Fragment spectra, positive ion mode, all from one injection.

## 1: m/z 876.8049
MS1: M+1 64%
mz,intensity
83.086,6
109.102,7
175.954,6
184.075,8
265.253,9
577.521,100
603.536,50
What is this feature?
[M+NH4]+ of TG 52:2, C55H102O6 (rule-based lipid annotation). Retention time: 356 s. Collision energy 25.
Peak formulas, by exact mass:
  109.102 = C8H13+
  83.086 = C6H11+

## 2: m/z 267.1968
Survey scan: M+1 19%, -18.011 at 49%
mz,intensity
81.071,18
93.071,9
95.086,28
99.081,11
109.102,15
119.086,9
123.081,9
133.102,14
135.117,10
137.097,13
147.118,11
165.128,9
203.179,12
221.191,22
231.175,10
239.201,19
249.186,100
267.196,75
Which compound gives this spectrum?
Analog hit: FA 18:2;O | [M+H]+ | delta -30.0470 | -C2H6. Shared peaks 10, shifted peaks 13. Formula C16H26O3, [M+H]+. The formula is firmer than the structure. Retention time: 357 s. Collision energy 25.
Peak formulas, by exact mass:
  267.196 = C16H27O3+ precursor
  249.186 = C16H25O2+ (H2O lost)
  221.191 = C15H25O+ (CH2O2 lost)
  165.128 = C11H17O+
  147.118 = C11H15+
  137.097 = C9H13O+
  135.117 = C10H15+
  133.102 = C10H13+
  123.081 = C8H11O+
  119.086 = C9H11+
  109.102 = C8H13+
  99.081 = C6H11O+
  95.086 = C7H11+
  93.071 = C7H9+
  81.071 = C6H9+

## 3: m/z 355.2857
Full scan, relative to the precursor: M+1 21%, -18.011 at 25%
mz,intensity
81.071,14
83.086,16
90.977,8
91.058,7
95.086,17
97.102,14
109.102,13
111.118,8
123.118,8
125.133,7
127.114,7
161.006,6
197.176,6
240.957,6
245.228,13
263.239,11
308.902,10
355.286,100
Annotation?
The ion is C21H39O4+. Retention time: 358 s. Collision energy 25.
Peak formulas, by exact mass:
  355.286 = C21H39O4+ precursor
  263.239 = C18H31O+ (C3H8O3 lost)
  245.228 = C18H29+
  127.114 = C8H15O+
  125.133 = C9H17+
  123.118 = C9H15+
  111.118 = C8H15+
  109.102 = C8H13+
  97.102 = C7H13+
  95.086 = C7H11+
  83.086 = C6H11+
  81.071 = C6H9+

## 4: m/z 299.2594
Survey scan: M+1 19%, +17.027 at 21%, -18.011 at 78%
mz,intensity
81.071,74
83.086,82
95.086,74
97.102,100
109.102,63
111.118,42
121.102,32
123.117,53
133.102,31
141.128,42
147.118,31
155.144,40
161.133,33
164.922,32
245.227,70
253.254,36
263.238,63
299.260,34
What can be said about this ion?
The ion is C18H35O3+. Retention time: 360 s. Collision energy 25.
Peak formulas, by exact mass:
  299.260 = C18H35O3+ precursor
  253.254 = C17H33O+ (CH2O2 lost)
  245.227 = C18H29+ (3 H2O lost)
  161.133 = C12H17+
  155.144 = C10H19O+
  147.118 = C11H15+
  141.128 = C9H17O+
  133.102 = C10H13+
  123.117 = C9H15+
  121.102 = C9H13+
  111.118 = C8H15+
  109.102 = C8H13+
  97.102 = C7H13+
  95.086 = C7H11+
  83.086 = C6H11+
  81.071 = C6H9+

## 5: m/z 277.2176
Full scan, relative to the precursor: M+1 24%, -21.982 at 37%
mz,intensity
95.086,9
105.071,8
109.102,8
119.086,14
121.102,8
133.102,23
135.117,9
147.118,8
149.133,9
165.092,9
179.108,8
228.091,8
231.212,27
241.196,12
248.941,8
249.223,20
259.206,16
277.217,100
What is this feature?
The ion is C18H29O2+. Retention time: 360 s. Collision energy 25.
Peak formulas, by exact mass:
  277.217 = C18H29O2+ precursor
  249.223 = C17H29O+ (CO lost)
  241.196 = C18H25+ (2 H2O lost)
  231.212 = C17H27+ (CH2O2 lost)
  179.108 = C11H15O2+ (C7H14 lost)
  165.092 = C10H13O2+
  149.133 = C11H17+
  147.118 = C11H15+
  135.117 = C10H15+
  133.102 = C10H13+
  121.102 = C9H13+
  119.086 = C9H11+
  109.102 = C8H13+
  105.071 = C8H9+
  95.086 = C7H11+

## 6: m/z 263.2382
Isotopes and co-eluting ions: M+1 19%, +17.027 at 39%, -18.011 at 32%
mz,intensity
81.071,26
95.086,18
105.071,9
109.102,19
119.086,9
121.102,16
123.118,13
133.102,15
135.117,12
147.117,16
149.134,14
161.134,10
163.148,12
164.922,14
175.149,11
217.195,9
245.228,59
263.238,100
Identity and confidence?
The ion is C18H31O+. Class: Fatty Acyls. Retention time: 360 s. Collision energy 25.
Peak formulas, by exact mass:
  263.238 = C18H31O+ precursor
  245.228 = C18H29+ (H2O lost)
  175.149 = C13H19+ (C5H12O lost)
  161.134 = C12H17+
  149.134 = C11H17+
  147.117 = C11H15+
  135.117 = C10H15+
  133.102 = C10H13+
  123.118 = C9H15+
  121.102 = C9H13+
  119.086 = C9H11+
  109.102 = C8H13+
  105.071 = C8H9+
  95.086 = C7H11+
  81.071 = C6H9+

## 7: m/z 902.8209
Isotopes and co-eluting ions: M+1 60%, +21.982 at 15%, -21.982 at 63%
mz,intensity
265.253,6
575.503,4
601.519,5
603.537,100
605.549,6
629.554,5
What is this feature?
Lipid: TG 54:3 (C57H104O6, [M+NH4]+). Retention time: 361 s. Collision energy 25.
Peak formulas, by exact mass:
  629.554 = C41H73O4+

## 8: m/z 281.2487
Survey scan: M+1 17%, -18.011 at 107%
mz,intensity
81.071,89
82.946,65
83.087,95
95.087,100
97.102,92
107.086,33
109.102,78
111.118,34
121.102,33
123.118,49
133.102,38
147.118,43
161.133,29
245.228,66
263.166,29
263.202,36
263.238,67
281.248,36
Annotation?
The ion is C18H33O2+. Class: Fatty Acyls. Retention time: 363 s. Collision energy 25.
Peak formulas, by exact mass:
  281.248 = C18H33O2+ precursor
  245.228 = C18H29+ (2 H2O lost)
  147.118 = C11H15+
  133.102 = C10H13+
  123.118 = C9H15+
  121.102 = C9H13+
  111.118 = C8H15+
  109.102 = C8H13+
  107.086 = C8H11+
  97.102 = C7H13+
  95.087 = C7H11+
  83.087 = C6H11+
  81.071 = C6H9+

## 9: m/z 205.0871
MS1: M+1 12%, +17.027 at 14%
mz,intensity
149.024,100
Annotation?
The ion is C12H13O3+. Class: Benzene and substituted derivatives. Retention time: 365 s. Collision energy 25.
Peak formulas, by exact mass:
  149.024 = C8H5O3+ (C4H8 lost)

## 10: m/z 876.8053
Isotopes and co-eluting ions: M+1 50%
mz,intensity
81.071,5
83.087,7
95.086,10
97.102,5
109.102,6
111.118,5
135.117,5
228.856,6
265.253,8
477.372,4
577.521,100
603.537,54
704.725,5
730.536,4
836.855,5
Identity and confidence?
Lipid: TG 52:2 (C55H102O6, [M+NH4]+). Sum composition; the individual chains are not resolved. Retention time: 366 s. Collision energy 25.
Peak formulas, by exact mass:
  603.537 = C39H71O4+
  111.118 = C8H15+
  109.102 = C8H13+
  97.102 = C7H13+
  95.086 = C7H11+
  83.087 = C6H11+
  81.071 = C6H9+

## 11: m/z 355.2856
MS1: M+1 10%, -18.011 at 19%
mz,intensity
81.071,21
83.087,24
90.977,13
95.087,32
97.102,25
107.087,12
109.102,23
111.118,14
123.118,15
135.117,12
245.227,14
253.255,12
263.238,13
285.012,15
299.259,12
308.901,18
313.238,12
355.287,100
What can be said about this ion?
The ion is C21H39O4+. Retention time: 366 s. Collision energy 25.
Peak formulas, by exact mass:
  355.287 = C21H39O4+ precursor
  263.238 = C18H31O+ (C3H8O3 lost)
  253.255 = C17H33O+
  123.118 = C9H15+
  111.118 = C8H15+
  109.102 = C8H13+
  107.087 = C8H11+
  97.102 = C7H13+
  95.087 = C7H11+
  83.087 = C6H11+
  81.071 = C6H9+

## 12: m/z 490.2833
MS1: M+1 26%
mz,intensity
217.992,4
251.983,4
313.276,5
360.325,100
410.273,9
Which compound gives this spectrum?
Unassigned. Retention time: 368 s. Collision energy 25.

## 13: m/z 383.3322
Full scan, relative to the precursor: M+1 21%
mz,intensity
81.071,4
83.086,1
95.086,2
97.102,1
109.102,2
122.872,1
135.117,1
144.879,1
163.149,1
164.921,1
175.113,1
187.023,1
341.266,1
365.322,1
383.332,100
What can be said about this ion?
The ion is C27H43O+. Retention time: 368 s. Collision energy 25.
Possible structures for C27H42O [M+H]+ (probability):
  3,5-cholestadien-7-one, CC(C)CCCC(C)C1CCC2C3C(=O)C=C4C=CCCC4(C)C3CCC12C, p=14%
  Cholest-4,6-Dien-3-One, CC(C)CCCC(C)C1CCC2C3C=CC4=CC(=O)CCC4(C)C3CCC12C, p=12%
  CC(C)CCCC(C)C1CCC2C3C(C=O)=C4C=CCCC4(C)C3CCC12C, p=6%
  other, p=68%
Peak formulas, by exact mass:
  383.332 = C27H43O+ precursor
  175.113 = C12H15O+
  163.149 = C12H19+
  135.117 = C10H15+
  109.102 = C8H13+
  97.102 = C7H13+
  95.086 = C7H11+
  83.086 = C6H11+
  81.071 = C6H9+

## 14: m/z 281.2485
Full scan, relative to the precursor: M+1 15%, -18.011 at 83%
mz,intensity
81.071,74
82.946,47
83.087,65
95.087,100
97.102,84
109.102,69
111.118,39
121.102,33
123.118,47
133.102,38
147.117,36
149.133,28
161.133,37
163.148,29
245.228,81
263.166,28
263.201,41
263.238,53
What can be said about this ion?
The ion is C18H33O2+. Class: Fatty Acyls. Retention time: 370 s. Collision energy 25.
Peak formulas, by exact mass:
  245.228 = C18H29+ (2 H2O lost)
  149.133 = C11H17+
  147.117 = C11H15+
  133.102 = C10H13+
  123.118 = C9H15+
  121.102 = C9H13+
  111.118 = C8H15+
  109.102 = C8H13+
  97.102 = C7H13+
  95.087 = C7H11+
  83.087 = C6H11+
  81.071 = C6H9+

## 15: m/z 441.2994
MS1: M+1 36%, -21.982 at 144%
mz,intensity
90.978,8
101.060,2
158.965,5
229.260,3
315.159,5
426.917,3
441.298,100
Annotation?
No confident match or formula. Retention time: 371 s. Collision energy 25.

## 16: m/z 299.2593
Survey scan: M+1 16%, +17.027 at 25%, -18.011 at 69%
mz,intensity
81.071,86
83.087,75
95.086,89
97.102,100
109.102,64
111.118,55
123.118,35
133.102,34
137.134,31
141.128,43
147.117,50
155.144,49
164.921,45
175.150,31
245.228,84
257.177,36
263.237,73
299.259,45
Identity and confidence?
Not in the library, but it fragments like FA 18:2 offset by +18.0106 = +H2O. (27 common, 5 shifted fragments) Ion formula C18H35O3+. Probably water added: a hydrated form, or a less dehydrated ion of the same compound; the site is not known. The formula is firmer than the structure. Retention time: 373 s. Collision energy 25.
Peak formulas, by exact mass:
  299.259 = C18H35O3+ precursor
  245.228 = C18H29+ (3 H2O lost)
  155.144 = C10H19O+
  147.117 = C11H15+
  141.128 = C9H17O+
  137.134 = C10H17+
  133.102 = C10H13+
  123.118 = C9H15+
  111.118 = C8H15+
  109.102 = C8H13+
  97.102 = C7H13+
  95.086 = C7H11+
  83.087 = C6H11+
  81.071 = C6H9+

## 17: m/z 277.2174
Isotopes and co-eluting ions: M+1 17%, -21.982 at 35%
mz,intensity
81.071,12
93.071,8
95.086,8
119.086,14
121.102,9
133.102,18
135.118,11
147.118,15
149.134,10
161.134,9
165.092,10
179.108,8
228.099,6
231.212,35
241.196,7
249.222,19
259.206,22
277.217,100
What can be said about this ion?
The ion is C18H29O2+. Retention time: 374 s. Collision energy 25.
Peak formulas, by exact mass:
  277.217 = C18H29O2+ precursor
  249.222 = C17H29O+ (CO lost)
  231.212 = C17H27+ (CH2O2 lost)
  179.108 = C11H15O2+ (C7H14 lost)
  165.092 = C10H13O2+
  161.134 = C12H17+
  149.134 = C11H17+
  147.118 = C11H15+
  135.118 = C10H15+
  133.102 = C10H13+
  121.102 = C9H13+
  119.086 = C9H11+
  95.086 = C7H11+
  93.071 = C7H9+
  81.071 = C6H9+

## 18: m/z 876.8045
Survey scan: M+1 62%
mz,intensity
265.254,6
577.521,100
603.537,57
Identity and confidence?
Lipid: TG 52:2 (C55H102O6, [M+NH4]+). Retention time: 374 s. Collision energy 25.

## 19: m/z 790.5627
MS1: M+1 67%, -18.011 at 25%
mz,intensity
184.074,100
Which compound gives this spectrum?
Likely formula C42H80NO10P ([M+H]+, ion C42H81NO10P+). Class: Glycerophospholipids. Retention time: 376 s. Collision energy 25.
Peak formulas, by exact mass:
  184.074 = C5H15NO4P+

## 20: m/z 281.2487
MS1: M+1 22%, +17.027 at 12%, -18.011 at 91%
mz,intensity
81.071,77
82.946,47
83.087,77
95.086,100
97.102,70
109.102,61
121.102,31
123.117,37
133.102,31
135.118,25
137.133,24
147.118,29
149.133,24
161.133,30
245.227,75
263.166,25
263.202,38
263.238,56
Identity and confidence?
The ion is C18H33O2+. Retention time: 377 s. Collision energy 25.
Peak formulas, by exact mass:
  263.238 = C18H31O+ (H2O lost)
  147.118 = C11H15+
  137.133 = C10H17+
  135.118 = C10H15+
  133.102 = C10H13+
  123.117 = C9H15+
  121.102 = C9H13+
  109.102 = C8H13+
  97.102 = C7H13+
  95.086 = C7H11+
  83.087 = C6H11+
  81.071 = C6H9+

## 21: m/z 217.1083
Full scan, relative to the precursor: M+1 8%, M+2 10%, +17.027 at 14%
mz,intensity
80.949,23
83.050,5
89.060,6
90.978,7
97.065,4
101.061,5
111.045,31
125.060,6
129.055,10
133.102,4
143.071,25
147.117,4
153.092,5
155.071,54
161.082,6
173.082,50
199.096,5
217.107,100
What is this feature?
Unknown. Retention time: 377 s. Collision energy 25.

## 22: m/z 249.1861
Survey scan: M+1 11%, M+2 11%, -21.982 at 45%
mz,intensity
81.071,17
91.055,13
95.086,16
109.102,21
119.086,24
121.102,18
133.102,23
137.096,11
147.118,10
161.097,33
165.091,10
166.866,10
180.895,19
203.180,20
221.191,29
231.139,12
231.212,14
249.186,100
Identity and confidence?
The ion is C16H25O2+. Retention time: 377 s. Collision energy 25.
Peak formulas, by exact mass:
  249.186 = C16H25O2+ precursor
  161.097 = C11H13O+ (C5H12O lost)
  147.118 = C11H15+
  133.102 = C10H13+
  121.102 = C9H13+
  119.086 = C9H11+
  109.102 = C8H13+
  95.086 = C7H11+
  91.055 = C7H7+
  81.071 = C6H9+

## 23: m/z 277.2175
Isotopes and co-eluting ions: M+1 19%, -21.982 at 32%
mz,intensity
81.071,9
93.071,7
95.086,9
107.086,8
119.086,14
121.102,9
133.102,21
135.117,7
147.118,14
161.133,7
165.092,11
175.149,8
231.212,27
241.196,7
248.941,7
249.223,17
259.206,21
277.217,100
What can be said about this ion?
The ion is C18H29O2+. Possibly formed in the source. Retention time: 380 s. Collision energy 25.
Peak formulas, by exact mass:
  277.217 = C18H29O2+ precursor
  249.223 = C17H29O+ (CO lost)
  241.196 = C18H25+ (2 H2O lost)
  231.212 = C17H27+ (CH2O2 lost)
  175.149 = C13H19+
  165.092 = C10H13O2+
  161.133 = C12H17+
  147.118 = C11H15+
  135.117 = C10H15+
  133.102 = C10H13+
  121.102 = C9H13+
  119.086 = C9H11+
  107.086 = C8H11+
  95.086 = C7H11+
  93.071 = C7H9+
  81.071 = C6H9+

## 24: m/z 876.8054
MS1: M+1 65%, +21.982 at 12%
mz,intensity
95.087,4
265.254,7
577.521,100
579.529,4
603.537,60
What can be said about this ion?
Lipid: TG 52:2 (C55H102O6, [M+NH4]+). Sum composition; the individual chains are not resolved. Retention time: 382 s. Collision energy 25.
Peak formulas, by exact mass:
  95.087 = C7H11+

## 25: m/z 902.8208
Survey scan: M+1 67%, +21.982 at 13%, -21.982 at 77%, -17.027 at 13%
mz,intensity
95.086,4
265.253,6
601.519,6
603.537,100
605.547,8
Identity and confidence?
[M+NH4]+ of TG 54:3, C57H104O6 (rule-based lipid annotation). Retention time: 382 s. Collision energy 25.
Peak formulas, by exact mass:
  603.537 = C39H71O4+
  95.086 = C7H11+

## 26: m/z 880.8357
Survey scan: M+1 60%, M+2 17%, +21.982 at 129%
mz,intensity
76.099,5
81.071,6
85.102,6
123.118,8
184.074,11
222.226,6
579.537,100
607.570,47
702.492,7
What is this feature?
Lipid: TG 52:0 (C55H106O6, [M+NH4]+). Only the total of carbons and double bonds is known. Retention time: 382 s. Collision energy 25.
Peak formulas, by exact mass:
  607.570 = C39H75O4+
  123.118 = C9H15+
  85.102 = C6H13+
  81.071 = C6H9+

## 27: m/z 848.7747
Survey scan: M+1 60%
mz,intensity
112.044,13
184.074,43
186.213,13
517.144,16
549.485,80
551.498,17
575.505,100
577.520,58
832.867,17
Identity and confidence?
Not annotated. Retention time: 383 s. Collision energy 25.

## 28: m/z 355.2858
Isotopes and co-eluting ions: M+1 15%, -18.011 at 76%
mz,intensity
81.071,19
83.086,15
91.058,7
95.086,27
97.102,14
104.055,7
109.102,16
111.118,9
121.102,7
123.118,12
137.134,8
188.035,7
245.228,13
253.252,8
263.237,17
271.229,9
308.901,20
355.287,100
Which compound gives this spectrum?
The ion is C21H39O4+. Retention time: 384 s. Collision energy 25.
Peak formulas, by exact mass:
  355.287 = C21H39O4+ precursor
  271.229 = C16H31O3+ (C5H8O lost)
  245.228 = C18H29+
  137.134 = C10H17+
  123.118 = C9H15+
  121.102 = C9H13+
  111.118 = C8H15+
  109.102 = C8H13+
  97.102 = C7H13+
  95.086 = C7H11+
  83.086 = C6H11+
  81.071 = C6H9+

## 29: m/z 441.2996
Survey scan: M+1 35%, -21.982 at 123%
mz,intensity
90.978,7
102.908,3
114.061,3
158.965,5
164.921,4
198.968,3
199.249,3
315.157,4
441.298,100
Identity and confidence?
Not annotated. Retention time: 387 s. Collision energy 25.

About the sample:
Species: Mus musculus
Instrument: Thermo Q Exactive Plus Orbitrap
Treatment: high-fat diet
Method: positive mode, reversed phase C18
Genotype: wild type
Time: 16 weeks
Material: liver
Run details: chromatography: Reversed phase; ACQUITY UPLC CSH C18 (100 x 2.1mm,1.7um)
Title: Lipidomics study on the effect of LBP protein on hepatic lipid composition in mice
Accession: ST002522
